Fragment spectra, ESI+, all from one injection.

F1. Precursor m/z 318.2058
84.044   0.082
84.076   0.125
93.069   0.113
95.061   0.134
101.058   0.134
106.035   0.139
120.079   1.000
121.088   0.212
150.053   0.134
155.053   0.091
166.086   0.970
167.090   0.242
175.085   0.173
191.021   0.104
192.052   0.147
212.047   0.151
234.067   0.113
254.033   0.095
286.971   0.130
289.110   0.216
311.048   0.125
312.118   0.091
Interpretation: Composition C19H28NO3+; not identified further. RT 249 s.
Fragment ions: m/z 84.044 C4H6NO+; m/z 93.069 C7H9+; m/z 101.058 C5H9O2+; m/z 120.079 C8H10N+; m/z 150.053 C8H8NO2+; m/z 166.086 C9H12NO2+

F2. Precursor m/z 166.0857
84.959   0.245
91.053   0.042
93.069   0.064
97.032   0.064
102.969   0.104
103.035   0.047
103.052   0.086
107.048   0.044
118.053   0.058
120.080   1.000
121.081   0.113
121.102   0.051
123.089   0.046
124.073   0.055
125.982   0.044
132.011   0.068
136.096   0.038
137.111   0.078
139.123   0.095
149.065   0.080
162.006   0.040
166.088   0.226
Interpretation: Composition C9H12NO2+; not identified further. RT 289 s.
Fragment ions: m/z 91.053 C7H7+; m/z 93.069 C7H9+; m/z 103.052 C8H7+; m/z 107.048 C7H7O+; m/z 120.080 C8H10N+
Candidates, with the chance of each: Cinnamic acid, O=C(O)C=Cc1ccccc1 as [M+NH4]+, p=25%; Phenylalanine, NC(Cc1ccccc1)C(=O)O as [M+H]+, p=7%; none of these, p=68%

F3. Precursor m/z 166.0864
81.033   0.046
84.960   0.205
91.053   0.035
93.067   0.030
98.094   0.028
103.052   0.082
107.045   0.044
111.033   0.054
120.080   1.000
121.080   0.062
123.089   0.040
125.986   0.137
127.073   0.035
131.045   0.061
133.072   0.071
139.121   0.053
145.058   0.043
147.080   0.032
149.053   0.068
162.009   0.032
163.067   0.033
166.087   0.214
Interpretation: C9H12NO2+; most likely C9H11NO2 as [M+H]+. No structure assigned. RT 290 s.
Fragment ions: m/z 81.033 C5H5O+; m/z 103.052 C8H7+; m/z 120.080 C8H10N+; m/z 166.087 precursor
Candidates, with the chance of each: Phenylalanine, NC(Cc1ccccc1)C(=O)O as [M+H]+, p=22%; Cinnamic acid, O=C(O)C=Cc1ccccc1 as [M+NH4]+, p=12%; none of these, p=66%

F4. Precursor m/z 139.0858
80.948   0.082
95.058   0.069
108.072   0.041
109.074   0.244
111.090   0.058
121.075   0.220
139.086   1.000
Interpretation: C7H11N2O+; most likely C7H10N2O as [M+H]+. No structure assigned. RT 299 s.
Fragment ions: m/z 109.074 C6H9N2+; m/z 111.090 C6H11N2+; m/z 121.075 C7H9N2+; m/z 139.086 precursor

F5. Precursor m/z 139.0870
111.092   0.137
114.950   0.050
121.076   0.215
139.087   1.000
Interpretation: C7H11N2O+; most likely C7H10N2O as [M+H]+. No structure assigned. RT 330 s.
Fragment ions: m/z 111.092 C6H11N2+; m/z 121.076 C7H9N2+; m/z 139.087 precursor
Candidates for C7H10N2O [M+H]+, with the chance of each: 2-(4,5-dihydro-1H-imidazol-2-yl)but-3-enal, C=CC(C=O)C1=NCCN1, p=13%; 4-propyl-2,5-dihydro-1,2-oxazole-5-carbonitrile, CCCC1=CNOC1C#N, p=3%; none of these, p=84%

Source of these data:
Sample origin: Escherichia coli
Mass spectrometer: maXis 4G
Medium: tryptic soy broth
Material: culture supernatant
Extract: solid-phase extraction, methanol eluate
Study: AMG Bloom Attack
